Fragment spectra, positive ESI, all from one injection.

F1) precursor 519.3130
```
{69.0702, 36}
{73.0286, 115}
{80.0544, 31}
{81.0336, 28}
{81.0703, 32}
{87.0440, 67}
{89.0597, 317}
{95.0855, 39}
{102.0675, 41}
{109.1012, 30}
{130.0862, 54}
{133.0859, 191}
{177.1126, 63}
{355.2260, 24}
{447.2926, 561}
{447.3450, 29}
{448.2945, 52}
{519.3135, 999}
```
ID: Likely formula C24H48O10 ([M+Na]+, ion C24H48NaO10+). RT 277 s.
Fragment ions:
- 69.0702 C5H9+
- 73.0286 C3H5O2+
- 81.0336 C5H5O+
- 81.0703 C6H9+
- 87.0440 C4H7O2+
- 89.0597 C4H9O2+
- 95.0855 C7H11+
- 109.1012 C8H13+
- 177.1126 C8H17O4+
- 447.2926 C21H44NaO8+
- 519.3135 C24H48NaO10+ (precursor)
Ranked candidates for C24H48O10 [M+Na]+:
- CCCCCCCOCCOCCOCCOCCOCCOCCOCCOCCC(=O)O 28%
- CCCCCCCCCCCC(=O)OCC(O)COCC(O)COCC(O)COCC(O)CO 5%
- CCCCCCC(OCC(O)CO)C(O)C(O)C(CCCCCCCC(=O)O)OCC(O)CO 4%
- something else 63%

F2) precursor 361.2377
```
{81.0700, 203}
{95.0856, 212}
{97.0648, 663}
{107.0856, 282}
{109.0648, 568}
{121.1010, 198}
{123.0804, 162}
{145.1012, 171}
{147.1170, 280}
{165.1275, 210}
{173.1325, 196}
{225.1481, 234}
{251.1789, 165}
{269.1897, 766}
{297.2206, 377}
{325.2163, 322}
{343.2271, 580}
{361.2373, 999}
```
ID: Composition C22H33O4+; not identified further. Class: Steroids and steroid derivatives. RT 280 s.
Fragment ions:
- 81.0700 C6H9+
- 95.0856 C7H11+
- 97.0648 C6H9O+
- 107.0856 C8H11+
- 109.0648 C7H9O+
- 121.1010 C9H13+
- 123.0804 C8H11O+
- 145.1012 C11H13+
- 147.1170 C11H15+
- 165.1275 C11H17O+
- 173.1325 C13H17+
- 225.1481 C13H21O3+
- 251.1789 C19H23+
- 269.1897 C19H25O+
- 297.2206 C21H29O+
- 325.2163 C22H29O2+
- 343.2271 C22H31O3+
- 361.2373 C22H33O4+ (precursor)

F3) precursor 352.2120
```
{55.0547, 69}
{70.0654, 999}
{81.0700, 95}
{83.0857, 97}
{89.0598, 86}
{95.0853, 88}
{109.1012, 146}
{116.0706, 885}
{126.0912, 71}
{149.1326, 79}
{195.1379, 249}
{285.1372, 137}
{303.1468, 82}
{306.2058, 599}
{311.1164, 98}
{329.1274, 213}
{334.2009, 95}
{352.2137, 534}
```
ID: Likely formula C19H29NO5 ([M+H]+, ion C19H30NO5+). Class: Carboxylic acids and derivatives. RT 281 s.
Fragment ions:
- 55.0547 C4H7+
- 70.0654 C4H8N+
- 81.0700 C6H9+
- 83.0857 C6H11+
- 95.0853 C7H11+
- 109.1012 C8H13+
- 116.0706 C5H10NO2+
- 126.0912 C7H12NO+
- 149.1326 C11H17+
- 195.1379 C12H19O2+
- 306.2058 C18H28NO3+
- 334.2009 C19H28NO4+
- 352.2137 C19H30NO5+ (precursor)

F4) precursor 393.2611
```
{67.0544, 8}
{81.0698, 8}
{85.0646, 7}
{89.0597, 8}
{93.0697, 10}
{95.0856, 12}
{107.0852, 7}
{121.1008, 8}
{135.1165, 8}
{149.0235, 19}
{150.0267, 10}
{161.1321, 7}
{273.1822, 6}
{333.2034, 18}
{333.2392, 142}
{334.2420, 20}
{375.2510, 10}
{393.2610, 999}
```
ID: Likely formula C21H38O5 ([M+Na]+, ion C21H38NaO5+). RT 294 s.
Fragment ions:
- 67.0544 C5H7+
- 81.0698 C6H9+
- 85.0646 C5H9O+
- 93.0697 C7H9+
- 95.0856 C7H11+
- 107.0852 C8H11+
- 121.1008 C9H13+
- 135.1165 C10H15+
- 161.1321 C12H17+
- 273.1822 C16H26NaO2+
- 333.2034 C18H30NaO4+
- 333.2392 C19H34NaO3+
- 375.2510 C21H36NaO4+
- 393.2610 C21H38NaO5+ (precursor)

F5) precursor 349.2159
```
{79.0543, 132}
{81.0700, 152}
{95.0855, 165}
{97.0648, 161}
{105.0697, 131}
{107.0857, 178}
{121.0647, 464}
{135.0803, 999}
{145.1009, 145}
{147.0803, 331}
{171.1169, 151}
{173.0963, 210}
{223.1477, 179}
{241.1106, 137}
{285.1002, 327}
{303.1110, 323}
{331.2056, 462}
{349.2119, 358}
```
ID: Composition C24H29O2+; not identified further. RT 296 s.
Fragment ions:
- 79.0543 C6H7+
- 81.0700 C6H9+
- 95.0855 C7H11+
- 97.0648 C6H9O+
- 105.0697 C8H9+
- 107.0857 C8H11+
- 121.0647 C8H9O+
- 135.0803 C9H11O+
- 145.1009 C11H13+
- 147.0803 C10H11O+
- 171.1169 C13H15+
- 173.0963 C12H13O+
- 223.1477 C17H19+
- 331.2056 C24H27O+

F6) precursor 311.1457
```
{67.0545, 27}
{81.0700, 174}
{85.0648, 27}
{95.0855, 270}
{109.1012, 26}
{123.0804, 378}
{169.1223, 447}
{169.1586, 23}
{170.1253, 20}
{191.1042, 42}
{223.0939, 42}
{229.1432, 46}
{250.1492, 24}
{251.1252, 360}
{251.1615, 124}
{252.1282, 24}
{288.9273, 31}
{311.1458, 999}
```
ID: Likely formula C14H24O6 ([M+Na]+, ion C14H24NaO6+). RT 297 s.
Fragment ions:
- 67.0545 C5H7+
- 81.0700 C6H9+
- 85.0648 C5H9O+
- 95.0855 C7H11+
- 109.1012 C8H13+
- 123.0804 C8H11O+
- 169.1223 C10H17O2+
- 169.1586 C11H21O+
- 191.1042 C10H16NaO2+
- 223.0939 C10H16NaO4+
- 229.1432 C12H21O4+
- 251.1252 C12H20NaO4+
- 311.1458 C14H24NaO6+ (precursor)

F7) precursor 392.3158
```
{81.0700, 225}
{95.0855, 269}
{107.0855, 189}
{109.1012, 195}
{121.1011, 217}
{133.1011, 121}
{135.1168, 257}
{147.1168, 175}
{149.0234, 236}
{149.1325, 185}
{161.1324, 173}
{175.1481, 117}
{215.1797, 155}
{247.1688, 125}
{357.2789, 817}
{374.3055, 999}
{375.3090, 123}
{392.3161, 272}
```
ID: Composition C24H42NO3+; not identified further. Class: Steroids and steroid derivatives. RT 300 s.
Fragment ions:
- 81.0700 C6H9+
- 95.0855 C7H11+
- 107.0855 C8H11+
- 109.1012 C8H13+
- 121.1011 C9H13+
- 135.1168 C10H15+
- 147.1168 C11H15+
- 149.0234 C8H5O3+
- 149.1325 C11H17+
- 161.1324 C12H17+
- 175.1481 C13H19+
- 215.1797 C16H23+
- 247.1688 C16H23O2+
- 357.2789 C24H37O2+
- 374.3055 C24H40NO2+
- 392.3161 C24H42NO3+ (precursor)

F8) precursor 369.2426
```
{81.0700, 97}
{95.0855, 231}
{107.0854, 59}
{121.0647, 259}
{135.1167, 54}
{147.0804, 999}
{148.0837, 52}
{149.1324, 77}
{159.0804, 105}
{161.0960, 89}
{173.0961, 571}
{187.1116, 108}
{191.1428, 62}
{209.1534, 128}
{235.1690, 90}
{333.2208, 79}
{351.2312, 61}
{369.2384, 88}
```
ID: Level 3: related to the [M+H-H2O]+ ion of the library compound, CC(CCCO)C1CCC2C3C(O)CC4=CC(=O)C=CC4(C)C3CCC12C, with +O -H2 (+13.9793 Da). That gives C24H33O3+. The scaffold is a hypothesis. RT 302 s.
Fragment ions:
- 95.0855 C7H11+
- 107.0854 C8H11+
- 121.0647 C8H9O+
- 135.1167 C10H15+
- 147.0804 C10H11O+
- 149.1324 C11H17+
- 159.0804 C11H11O+
- 161.0960 C11H13O+
- 173.0961 C12H13O+
- 187.1116 C13H15O+
- 191.1428 C13H19O+
- 369.2384 C24H33O3+ (precursor)

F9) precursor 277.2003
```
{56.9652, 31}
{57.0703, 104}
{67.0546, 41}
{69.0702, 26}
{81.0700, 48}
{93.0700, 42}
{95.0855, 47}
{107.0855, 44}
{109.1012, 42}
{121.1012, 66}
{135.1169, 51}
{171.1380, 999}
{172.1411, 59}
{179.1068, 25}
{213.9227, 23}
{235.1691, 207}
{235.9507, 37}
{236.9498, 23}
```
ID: Likely formula C14H28O5 ([M+H]+, ion C14H29O5+). Class: Fatty Acyls. RT 303 s.
Fragment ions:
- 57.0703 C4H9+
- 67.0546 C5H7+
- 81.0700 C6H9+
- 93.0700 C7H9+
- 95.0855 C7H11+
- 107.0855 C8H11+
- 109.1012 C8H13+
- 121.1012 C9H13+
- 135.1169 C10H15+
- 171.1380 C10H19O2+
Ranked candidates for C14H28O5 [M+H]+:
- 2-[2-(2-hydroxyethoxy)ethoxy]ethyl octanoate, CCCCCCCC(=O)OCCOCCOCCO 34%
- 2-[2-(2-hydroxyethoxy)ethoxy]ethyl 2-ethylhexanoate, CCCCC(CC)C(=O)OCCOCCOCCO 4%
- something else 62%

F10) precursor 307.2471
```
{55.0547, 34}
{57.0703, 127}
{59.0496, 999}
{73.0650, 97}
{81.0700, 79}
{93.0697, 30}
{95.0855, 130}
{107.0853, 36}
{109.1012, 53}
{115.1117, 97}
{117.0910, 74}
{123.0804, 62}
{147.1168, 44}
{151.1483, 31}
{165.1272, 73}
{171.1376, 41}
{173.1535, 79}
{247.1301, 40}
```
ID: Likely formula C16H34O5 ([M+H]+, ion C16H35O5+). RT 304 s.
Fragment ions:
- 57.0703 C4H9+
- 59.0496 C3H7O+
- 73.0650 C4H9O+
- 81.0700 C6H9+
- 95.0855 C7H11+
- 109.1012 C8H13+
- 115.1117 C7H15O+
- 117.0910 C6H13O2+
- 123.0804 C8H11O+
- 147.1168 C11H15+
- 165.1272 C11H17O+
- 173.1535 C10H21O2+
Ranked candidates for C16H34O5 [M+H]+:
- 3-[3-[3-(3-butoxypropoxy)propoxy]propoxy]propan-1-ol, CCCCOCCCOCCCOCCCOCCCO 22%
- CCCCOCC(C)OCC(C)OCC(C)OCC(C)O 14%
- something else 64%

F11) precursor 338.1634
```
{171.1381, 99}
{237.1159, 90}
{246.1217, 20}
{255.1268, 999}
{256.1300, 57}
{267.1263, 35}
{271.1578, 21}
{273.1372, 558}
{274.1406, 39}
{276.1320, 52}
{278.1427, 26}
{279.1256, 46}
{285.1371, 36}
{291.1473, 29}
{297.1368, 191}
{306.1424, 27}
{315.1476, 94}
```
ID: Unknown. RT 308 s.

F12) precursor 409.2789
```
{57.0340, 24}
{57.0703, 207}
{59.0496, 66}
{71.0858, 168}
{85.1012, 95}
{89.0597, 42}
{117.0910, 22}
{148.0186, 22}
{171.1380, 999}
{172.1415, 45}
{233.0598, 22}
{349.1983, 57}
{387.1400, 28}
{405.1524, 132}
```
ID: Likely formula C20H40O8 ([M+H]+, ion C20H41O8+). Class: Fatty Acyls. RT 310 s.
Fragment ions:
- 57.0703 C4H9+
- 59.0496 C3H7O+
- 71.0858 C5H11+
- 85.1012 C6H13+
- 89.0597 C4H9O2+
- 171.1380 C10H19O2+
Ranked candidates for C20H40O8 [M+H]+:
- CCCCC(CC)C(=O)OCCOCCOCCOCCOCCOCCO 22%
- CCCCCCCC(=O)OCCOCCOCCOCCOCCOCCO 9%
- something else 69%

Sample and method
Organism: Homo sapiens
Instrument: Q Exactive
Study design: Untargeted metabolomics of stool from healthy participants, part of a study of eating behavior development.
Material: stool
Clinical group: healthy
Extract: ethanol-water (9:1)
Method: C18 RP-UHPLC, Q Exactive, positive mode
Title: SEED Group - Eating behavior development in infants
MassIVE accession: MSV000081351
